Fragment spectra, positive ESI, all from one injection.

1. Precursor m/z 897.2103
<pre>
287.054|1.000 (C15H11O6+)
449.107|0.578
288.056|0.130
450.117|0.108
397.171|0.059
285.117|0.021
</pre>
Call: Composition C42H41O22+; not identified further. Likely class: Flavonoids. Eluted at 143 s.

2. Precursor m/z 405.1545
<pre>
149.060|1.000 (C9H9O2+)
209.080|0.925 (C11H13O4+)
106.042|0.520
177.056|0.445 (C10H9O3+)
121.065|0.420 (C8H9O+)
181.085|0.407 (C10H13O3+)
151.041|0.315
153.092|0.210 (C9H13O2+)
182.090|0.136
137.057|0.125
91.054|0.113 (C7H7+)
163.075|0.098 (C10H11O2+)
152.083|0.092
178.057|0.091
167.072|0.089 (C9H11O3+)
134.035|0.087
93.034|0.086 (C6H5O+)
125.061|0.084 (C7H9O2+)
103.051|0.083
166.066|0.082
153.057|0.068
109.063|0.064
147.044|0.063 (C9H7O2+)
135.037|0.058
210.085|0.057
123.045|0.053 (C7H7O2+)
151.074|0.050 (C9H11O2+)
105.046|0.049
124.045|0.043
105.071|0.041 (C8H9+)
107.049|0.041 (C7H7O+)
93.068|0.039
180.078|0.038
150.066|0.037
154.095|0.037
171.070|0.033
</pre>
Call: Likely formula C21H24O8 ([M+H]+, ion C21H25O8+). Eluted at 146 s.
Chance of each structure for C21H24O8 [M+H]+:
  0.35 Mallotophenone, COc1c(C)c(O)c(C(C)=O)c(O)c1Cc1c(O)c(C(C)=O)c(O)c(C)c1OC
  0.65 other

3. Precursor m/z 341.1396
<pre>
137.059|1.000 (C8H9O2+)
219.081|0.387 (C16H11O+)
122.036|0.316
251.109|0.313 (C17H15O2+)
190.076|0.261
203.086|0.253 (C16H11+)
191.085|0.253 (C15H11+)
279.103|0.216 (C18H15O3+)
202.079|0.204
105.070|0.192 (C8H9+)
291.100|0.186 (C19H15O3+)
161.060|0.164 (C10H9O2+)
247.077|0.154 (C17H11O2+)
231.078|0.141 (C17H11O+)
311.128|0.134 (C19H19O4+)
175.076|0.123 (C11H11O2+)
199.076|0.108 (C13H11O2+)
155.054|0.102
187.075|0.101 (C12H11O2+)
277.084|0.099 (C18H13O3+)
218.071|0.095
263.104|0.094 (C18H15O2+)
248.083|0.094
236.080|0.092
128.062|0.089
189.069|0.088 (C15H9+)
259.073|0.088 (C18H11O2+)
221.092|0.079
292.109|0.079
91.049|0.075
220.090|0.072
115.054|0.072 (C9H7+)
276.074|0.068
159.083|0.063
160.049|0.062
192.091|0.062
</pre>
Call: Composition C20H21O5+; not identified further. Eluted at 148 s.
Chance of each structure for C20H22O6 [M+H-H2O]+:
  0.09 Dehydrodiconiferyl alcohol, COc1cc(C2Oc3c(OC)cc(C=CCO)cc3C2CO)ccc1O
  0.03 COc1cc(C2Oc3cc(C=CCO)cc(OC)c3C2CO)ccc1O
  0.88 other

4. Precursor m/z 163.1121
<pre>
107.049|1.000 (C7H7O+)
105.043|0.124
163.110|0.100 (precursor)
135.083|0.097
77.041|0.091
95.049|0.071 (C6H7O+)
120.058|0.048
103.052|0.038
106.051|0.037
108.052|0.032
119.046|0.032
81.032|0.031
91.055|0.029
</pre>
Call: Composition C11H15O+; not identified further. Eluted at 176 s.

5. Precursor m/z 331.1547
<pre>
331.157|1.000 (precursor)
217.049|0.928 (C12H9O4+)
203.033|0.707 (C11H7O4+)
229.084|0.707 (C14H13O3+)
275.090|0.548 (C15H15O5+)
289.106|0.518 (C16H17O5+)
215.069|0.423 (C13H11O3+)
175.041|0.258 (C10H7O3+)
160.049|0.138
159.044|0.126 (C10H7O2+)
257.083|0.124 (C15H13O4+)
218.060|0.118
189.054|0.116 (C11H9O3+)
243.102|0.116 (C15H15O3+)
204.043|0.115
173.059|0.114 (C11H9O2+)
191.035|0.103 (C10H7O4+)
173.022|0.101
271.093|0.100
230.087|0.092
211.075|0.090 (C14H11O2+)
201.021|0.081
174.063|0.081
159.085|0.074
133.066|0.073 (C9H9O+)
161.056|0.073
157.028|0.070
103.053|0.066 (C8H7+)
219.030|0.066 (C11H7O5+)
187.069|0.066
233.046|0.065 (C12H9O5+)
129.071|0.064 (C10H9+)
201.091|0.062 (C13H13O2+)
187.038|0.061 (C11H7O3+)
231.063|0.061 (C13H11O4+)
276.093|0.060
</pre>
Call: Likely formula C19H22O5 ([M+H]+, ion C19H23O5+). Eluted at 182 s.

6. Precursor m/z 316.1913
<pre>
316.190|1.000 (precursor)
135.044|0.681 (C8H7O2+)
138.091|0.057 (C8H12NO+)
136.048|0.057
84.080|0.038 (C5H10N+)
107.049|0.035 (C7H7O+)
129.069|0.035 (C10H9+)
105.046|0.032
103.057|0.031
203.106|0.031 (C13H15O2+)
133.065|0.028 (C9H9O+)
86.095|0.026
98.095|0.026
137.061|0.025
112.075|0.022
187.074|0.022
131.048|0.021
149.026|0.021
79.054|0.017
81.071|0.016
117.068|0.015
</pre>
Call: Composition C19H26NO3+; not identified further. Likely class: Benzodioxoles. Eluted at 228 s.

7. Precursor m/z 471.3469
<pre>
201.165|1.000 (C15H21+)
187.148|0.872 (C14H19+)
145.102|0.716 (C11H13+)
81.071|0.691 (C6H9+)
107.085|0.678 (C8H11+)
147.115|0.651 (C11H15+)
453.341|0.529 (C30H45O3+)
133.102|0.522 (C10H13+)
189.165|0.500 (C14H21+)
95.086|0.488 (C7H11+)
121.101|0.472 (C9H13+)
119.085|0.457 (C9H11+)
159.120|0.439
215.180|0.427 (C16H23+)
173.134|0.422 (C13H17+)
109.100|0.398 (C8H13+)
471.352|0.385 (precursor)
177.162|0.326 (C13H21+)
247.170|0.319 (C16H23O2+)
149.098|0.319
203.181|0.282 (C15H23+)
105.071|0.280 (C8H9+)
91.054|0.278 (C7H7+)
205.155|0.273
435.342|0.256
436.329|0.245
454.330|0.229
175.033|0.229
161.128|0.226
219.169|0.224
131.083|0.224
235.168|0.219 (C15H23O2+)
199.148|0.216 (C15H19+)
425.343|0.212 (C29H45O2+)
435.314|0.209
135.119|0.203
</pre>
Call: Composition C30H47O4+; not identified further. Likely class: Prenol lipids. Eluted at 238 s.
Chance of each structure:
  0.09 C=C(C)C1CCC2(C(=O)O)CCC3(C)C(CCC4C5(C)CCC(=O)C(C)(C)C5C(O)CC43C)C12 as [M+H]+
  0.07 Asiatic Acid, CC1CCC2(C(=O)O)CCC3(C)C(=CCC4C5(C)CC(O)C(O)C(C)(CO)C5CCC43C)C2C1C as [M+H-H2O]+
  0.05 bayogenin, CC1(C)CCC2(C(=O)O)CCC3(C)C(=CCC4C5(C)CC(O)C(O)C(C)(CO)C5CCC43C)C2C1 as [M+H-H2O]+
  0.04 Lup-20(29)-en-28-oic acid, 2,3-dihydroxy-, C=C(C)C1CCC2(C(=O)O)CCC3(C)C(=CCC4C5(C)CC(O)C(O)C(C)(C)C5CCC43C)C12 as [M+H]+
  0.75 other

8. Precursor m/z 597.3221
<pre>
299.163|1.000 (C19H23O3+)
243.101|0.620 (C15H15O3+)
257.116|0.481 (C16H17O3+)
201.055|0.308 (C12H9O3+)
300.168|0.145
187.038|0.131 (C11H7O3+)
244.105|0.078
225.092|0.059 (C15H13O2+)
258.119|0.056
202.062|0.046
205.050|0.034
215.072|0.031
159.044|0.030
173.057|0.029
215.110|0.028
</pre>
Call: Composition C38H45O6+; not identified further. Eluted at 245 s.

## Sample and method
Acquired on: Maxis II HD Bruker q-TOF
Study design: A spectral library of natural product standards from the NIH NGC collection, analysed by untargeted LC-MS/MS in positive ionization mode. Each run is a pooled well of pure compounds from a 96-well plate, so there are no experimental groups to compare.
Material: 2-(4-hydroxyphenyl)acetic acid
Run type: standard
Title: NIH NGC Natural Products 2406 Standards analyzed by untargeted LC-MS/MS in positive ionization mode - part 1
Keywords: Natural Products, NIH, Standards, Spectral libraries, Pure compounds
